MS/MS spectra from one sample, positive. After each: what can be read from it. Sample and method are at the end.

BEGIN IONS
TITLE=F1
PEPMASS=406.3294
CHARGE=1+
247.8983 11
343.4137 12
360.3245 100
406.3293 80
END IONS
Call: Composition C23H45NNaO3+; not identified further. Estimated probability 0.92. RT 23.7 min. Collision energy 25.
Ranked candidates for C23H45NO3 [M+Na]+: Serinolamide A, CCCCCCCCCCCCCC=CCCC(=O)N(C)C(CO)COC: 26%; 11-(dodecanoylamino)undecanoic acid, CCCCCCCCCCCC(=O)NCCCCCCCCCCC(=O)O: 4%; something else: 70%
Assigned peaks: 360.3245 = C22H43NNaO+; 406.3293 = C23H45NNaO3+ precursor

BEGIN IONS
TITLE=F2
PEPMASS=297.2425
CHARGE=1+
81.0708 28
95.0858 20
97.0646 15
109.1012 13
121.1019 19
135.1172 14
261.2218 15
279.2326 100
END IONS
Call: Composition C18H33O3+; not identified further. Estimated probability 1.00. RT 23.8 min. Collision energy 25.
Assigned peaks: 81.0708 = C6H9+; 95.0858 = C7H11+; 97.0646 = C6H9O+; 109.1012 = C8H13+; 121.1019 = C9H13+; 135.1172 = C10H15+; 261.2218 = C18H29O+; 279.2326 = C18H31O2+

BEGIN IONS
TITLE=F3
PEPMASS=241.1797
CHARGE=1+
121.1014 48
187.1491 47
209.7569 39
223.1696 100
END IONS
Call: Composition C14H25O3+; not identified further. Estimated probability 0.94. RT 23.8 min. Collision energy 25.
Assigned peaks: 121.1014 = C9H13+; 187.1491 = C14H19+; 223.1696 = C14H23O2+

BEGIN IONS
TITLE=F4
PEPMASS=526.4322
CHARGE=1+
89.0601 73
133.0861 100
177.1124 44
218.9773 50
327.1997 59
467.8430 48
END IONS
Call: Likely formula C27H56O8 ([M+NH4]+, ion C27H60NO8+). Likely class: Organooxygen compounds. Estimated probability 0.95. RT 23.8 min. Collision energy 25.
Ranked candidates for C27H56O8 [M+NH4]+: CCCCCCCCCCCCCOCCOCCOCCOCCOCCOCCOCCO: 19%; CCCCCCCCCCCC(C)OCCOCCOCCOCCOCCOCCOCCO (in silico): 10%; something else: 71%

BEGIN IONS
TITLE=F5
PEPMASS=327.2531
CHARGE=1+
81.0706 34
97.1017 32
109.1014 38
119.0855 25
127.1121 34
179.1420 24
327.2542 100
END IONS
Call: Composition C19H35O4+; not identified further. Estimated probability 1.00. RT 23.9 min. Collision energy 25.
Assigned peaks: 81.0706 = C6H9+; 97.1017 = C7H13+; 109.1014 = C8H13+; 119.0855 = C9H11+; 127.1121 = C8H15O+; 327.2542 = C19H35O4+ precursor

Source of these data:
Instrument: Thermo Q Exactive Orbitrap
This injection: run type: pooled QC; method: positive ion mode; material: Renal cancer cells (RCC4); chromatography: Reversed phase; ACQUITY UPLC CSH C18 (150 x 2.1mm,1.7um)
Dataset: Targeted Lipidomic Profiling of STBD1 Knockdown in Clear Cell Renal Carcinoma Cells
